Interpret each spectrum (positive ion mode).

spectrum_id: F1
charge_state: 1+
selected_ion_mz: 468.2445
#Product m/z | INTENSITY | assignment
83.050 | 135 | C5H7O+
95.086 | 118 | C7H11+
109.029 | 81 | C6H5O2+
121.065 | 102 | C8H9O+
127.039 | 172 | 
139.075 | 52 | C8H11O2+
143.070 | 143 | C7H11O3+
157.086 | 69 | C8H13O3+
159.065 | 56 | C7H11O4+
169.122 | 59 | C10H17O2+
175.112 | 63 | C12H15O+
187.060 | 74 | C8H11O5+
189.127 | 70 | C13H17O+
193.122 | 198 | C12H17O2+
199.111 | 53 | C14H15O+
207.138 | 118 | C13H19O2+
211.133 | 302 | C12H19O3+
217.122 | 503 | C14H17O2+
229.144 | 203 | C12H21O4+
235.133 | 881 | C14H19O3+
253.143 | 1000 | C14H21O4+
271.154 | 199 | C14H23O5+
289.164 | 92 | C14H25O6+
379.175 | 85 | C20H27O7+ (H11NO4 lost)
397.186 | 157 | C20H29O8+ (H9NO3 lost)
415.196 | 81 | C20H31O9+ (2 H2O + NH3 lost)
ID: C20H38NO11+; most likely C20H34O11 as [M+NH4]+. No structure assigned. Confidence 0.96. Observed at 4.4 min.

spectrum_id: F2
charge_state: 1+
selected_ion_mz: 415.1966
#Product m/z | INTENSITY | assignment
69.034 | 96 | C4H5O+
85.029 | 254 | C4H5O2+
93.070 | 53 | C7H9+
95.086 | 49 | C7H11+
97.029 | 56 | C5H5O2+
107.086 | 62 | C8H11+
109.029 | 61 | C6H5O2+
111.081 | 71 | C7H11O+
121.101 | 68 | C9H13+
127.039 | 212 | 
133.101 | 80 | C10H13+
143.070 | 58 | C7H11O3+
145.050 | 101 | C6H9O4+
147.117 | 66 | C11H15+
169.122 | 67 | C10H17O2+
175.112 | 53 | C12H15O+
177.127 | 173 | C12H17O+
187.060 | 50 | C8H11O5+
189.128 | 70 | C13H17O+
193.122 | 68 | C12H17O2+
205.159 | 93 | C14H21O+
211.133 | 100 | C12H19O3+
217.123 | 135 | C14H17O2+
217.158 | 251 | C15H21O+
235.134 | 127 | 
235.169 | 1000 | C15H23O2+
253.143 | 78 | C14H21O4+
253.180 | 170 | C15H25O3+
ID: Composition C20H31O9+; not identified further. Another ion of the same compound would help confirm this. Confidence 0.91. Observed at 4.4 min.

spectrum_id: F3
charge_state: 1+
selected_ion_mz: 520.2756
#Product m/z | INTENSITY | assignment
87.045 | 43 | C4H7O2+
97.029 | 42 | C5H5O2+
115.039 | 121 | C5H7O3+
131.086 | 62 | C10H11+
133.050 | 111 | C5H9O4+
147.117 | 72 | C11H15+
150.076 | 54 | C5H12NO4+
173.132 | 1000 | C13H17+
191.143 | 378 | C13H19O+
ID: C24H42NO11+; most likely C24H38O11 as [M+NH4]+. No structure assigned. Likely class: Fatty Acyls. Confidence 0.99. Observed at 4.4 min.

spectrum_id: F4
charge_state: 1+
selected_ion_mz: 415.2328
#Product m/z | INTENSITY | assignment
69.034 | 75 | C4H5O+
85.029 | 250 | C4H5O2+
85.065 | 51 | C5H9O+
95.086 | 51 | C7H11+
97.029 | 50 | C5H5O2+
99.044 | 71 | C5H7O2+
107.086 | 70 | C8H11+
109.029 | 66 | C6H5O2+
111.081 | 73 | C7H11O+
121.101 | 77 | C9H13+
127.039 | 211 | 
133.101 | 89 | C10H13+
145.050 | 88 | C6H9O4+
147.117 | 63 | C11H15+
169.122 | 113 | C10H17O2+
177.127 | 159 | C12H17O+
187.060 | 254 | C8H11O5+
189.127 | 62 | C13H17O+
189.163 | 53 | C14H21+
193.122 | 69 | C12H17O2+
205.159 | 86 | C14H21O+
211.133 | 86 | C12H19O3+
217.124 | 64 | 
217.159 | 300 | C15H21O+
235.135 | 72 | 
235.169 | 1000 | C15H23O2+
253.180 | 179 | C15H25O3+
415.235 | 73 | C21H35O8+ precursor
ID: C21H35O8+; most likely C21H34O8 as [M+H]+. No structure assigned. Confidence 0.73. Observed at 4.4 min.

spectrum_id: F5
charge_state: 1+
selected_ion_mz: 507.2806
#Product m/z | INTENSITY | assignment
87.045 | 58 | C4H7O2+
95.086 | 61 | C7H11+
97.029 | 71 | C5H5O2+
99.081 | 92 | C6H11O+
107.086 | 47 | C8H11+
115.039 | 141 | C5H7O3+
121.101 | 103 | C9H13+
133.050 | 169 | C5H9O4+
177.164 | 1000 | C13H21+
195.174 | 208 | C13H23O+
213.185 | 409 | C13H25O2+
ID: Composition C24H43O11+; not identified further. Confidence 1.00. Observed at 4.4 min.

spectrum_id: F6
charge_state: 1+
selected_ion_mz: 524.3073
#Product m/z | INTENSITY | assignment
87.045 | 53 | C4H7O2+
97.029 | 67 | C5H5O2+
99.081 | 77 | C6H11O+
115.039 | 167 | C5H7O3+
121.101 | 85 | C9H13+
133.050 | 191 | C5H9O4+
177.164 | 1000 | C13H21+
195.174 | 239 | C13H23O+
213.185 | 606 | C13H25O2+
ID: C24H46NO11+; most likely C24H42O11 as [M+NH4]+. No structure assigned. Confidence 0.97. Observed at 4.4 min.

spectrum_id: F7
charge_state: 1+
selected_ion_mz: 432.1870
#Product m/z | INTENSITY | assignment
57.034 | 46 | C3H5O+
69.034 | 203 | C4H5O+
70.066 | 440 | 
85.029 | 173 | C4H5O2+
87.045 | 422 | C4H7O2+
97.029 | 390 | C5H5O2+
115.039 | 947 | C5H7O3+
120.081 | 309 | 
121.065 | 240 | C8H9O+
127.039 | 52 | 
129.102 | 109 | 
133.050 | 1000 | C5H9O4+
145.050 | 89 | C6H9O4+
146.060 | 63 | 
150.076 | 197 | C5H12NO4+
163.075 | 42 | C10H11O2+
199.148 | 63 | C15H19+
207.138 | 47 | C13H19O2+
217.134 | 51 | 
217.159 | 79 | C15H21O+
309.124 | 49 | 
318.145 | 44 | 
358.176 | 147 | 
358.678 | 86 | 
ID: Composition C19H30NO10+; not identified further. Confidence 1.00. Observed at 4.5 min.

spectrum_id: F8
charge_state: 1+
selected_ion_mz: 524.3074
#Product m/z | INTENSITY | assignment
85.029 | 46 | C4H5O2+
87.045 | 47 | C4H7O2+
95.086 | 41 | C7H11+
97.029 | 67 | C5H5O2+
99.081 | 41 | C6H11O+
115.039 | 154 | C5H7O3+
121.102 | 88 | C9H13+
133.050 | 155 | C5H9O4+
177.164 | 1000 | C13H21+
195.138 | 106 | C12H19O2+
195.175 | 244 | C13H23O+
213.149 | 49 | C12H21O3+
213.185 | 518 | C13H25O2+
ID: C24H46NO11+; most likely C24H42O11 as [M+NH4]+. No structure assigned. Confidence 0.96. Observed at 4.5 min.

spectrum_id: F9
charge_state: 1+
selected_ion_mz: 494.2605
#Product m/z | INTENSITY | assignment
55.055 | 47 | C4H7+
69.034 | 54 | C4H5O+
73.029 | 140 | 
85.029 | 172 | C4H5O2+
87.045 | 55 | C4H7O2+
97.029 | 174 | C5H5O2+
105.070 | 312 | C8H9+
107.086 | 125 | C8H11+
115.039 | 228 | C5H7O3+
119.086 | 213 | 
127.039 | 109 | 
133.050 | 183 | C5H9O4+
145.050 | 151 | C6H9O4+
147.117 | 1000 | C11H15+
149.133 | 45 | 
150.077 | 58 | 
165.127 | 111 | C11H17O+
241.071 | 42 | C11H13O6+
ID: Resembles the [M+NH4]+ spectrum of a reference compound (CC(O)C=CC1C(C)CC(OC2OC(COC3OCC(O)(CO)C3O)C(O)C(O)C2O)CC1(C)C, m/z 524.3065); the precursor differs by -C2H6. 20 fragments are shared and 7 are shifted. So [M+NH4]+ of C22H36O11. The scaffold is a hypothesis. Observed at 4.5 min.

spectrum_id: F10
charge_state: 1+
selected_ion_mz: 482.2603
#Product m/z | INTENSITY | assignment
87.045 | 61 | C4H7O2+
97.029 | 78 | C5H5O2+
115.039 | 245 | C5H7O3+
133.050 | 245 | C5H9O4+
135.117 | 94 | C10H15+
153.127 | 1000 | C10H17O+
ID: C21H40NO11+; most likely C21H36O11 as [M+NH4]+. No structure assigned. Confidence 0.98. Observed at 4.5 min.
Chance of each structure for C21H36O11 [M+NH4]+: C=CC1(C)CCC(C(C)(C)OC2OC(COC3OCC(O)(CO)C3O)C(O)C(O)C2O)O1 (0.13); CC1(C)C2CCC(O)(COC3OC(COC4OCC(O)(CO)C4O)C(O)C(O)C3O)C1C2 (0.04); CC1(C)OC2(C)CCC1CC2OC1OC(COC2OCC(O)(CO)C2O)C(O)C(O)C1O (0.04); Linalool oxide D 3-[apiosyl-(1->6)-glucoside], C=CC1(C)CCC(OC2OC(COC3OCC(O)(CO)C3O)C(O)C(O)C2O)C(C)(C)O1 (0.04); not listed (0.75)

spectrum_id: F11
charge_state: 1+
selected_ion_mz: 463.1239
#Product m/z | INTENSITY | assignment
301.070 | 49 | C16H13O6+
313.070 | 1000 | C17H13O6+
325.070 | 52 | C18H13O6+
339.086 | 60 | C19H15O6+
343.081 | 900 | C18H15O7+
353.102 | 121 | C20H17O6+
367.081 | 704 | C20H15O7+ (C2H8O4 lost)
379.081 | 130 | C21H15O7+ (CH8O4 lost)
381.096 | 75 | C21H17O7+ (CH6O4 lost)
391.081 | 139 | C22H15O7+ (H8O4 lost)
397.092 | 283 | C21H17O8+ (CH6O3 lost)
409.091 | 358 | C22H17O8+ (3 H2O lost)
427.102 | 359 | C22H19O9+ (2 H2O lost)
445.113 | 166 | C22H21O10+ (H2O lost)
463.123 | 56 | C22H23O11+ precursor
ID: Composition C22H23O11+; not identified further. Confidence 1.00. Observed at 4.5 min.

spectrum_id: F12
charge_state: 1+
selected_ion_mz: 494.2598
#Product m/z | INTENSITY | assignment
55.055 | 41 | C4H7+
69.034 | 67 | C4H5O+
73.029 | 120 | 
85.029 | 199 | C4H5O2+
87.044 | 59 | C4H7O2+
91.055 | 45 | C7H7+
97.029 | 189 | C5H5O2+
105.070 | 285 | C8H9+
107.086 | 149 | C8H11+
115.039 | 262 | C5H7O3+
119.086 | 256 | 
127.039 | 91 | 
133.050 | 279 | C5H9O4+
145.050 | 157 | C6H9O4+
147.117 | 1000 | C11H15+
149.133 | 42 | 
163.060 | 42 | C6H11O5+
165.127 | 112 | C11H17O+
ID: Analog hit: a known compound | CC(O)C=CC1C(C)CC(OC2OC(COC3OCC(O)(CO)C3O)C(O)C(O)C2O)CC1(C)C | [M+NH4]+ | delta -30.0470 | -C2H6. (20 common, 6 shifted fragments) Likely C22H36O11, observed as [M+NH4]+. The link is tentative. Observed at 4.5 min.

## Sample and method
Sample origin: Dischidia major
Acquired on: Orbitrap Fusion
Sample metadata: setting: botanical garden, adult live plants; material: leaf
Project: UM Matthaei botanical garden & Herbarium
Tags: Plant peptides
MassIVE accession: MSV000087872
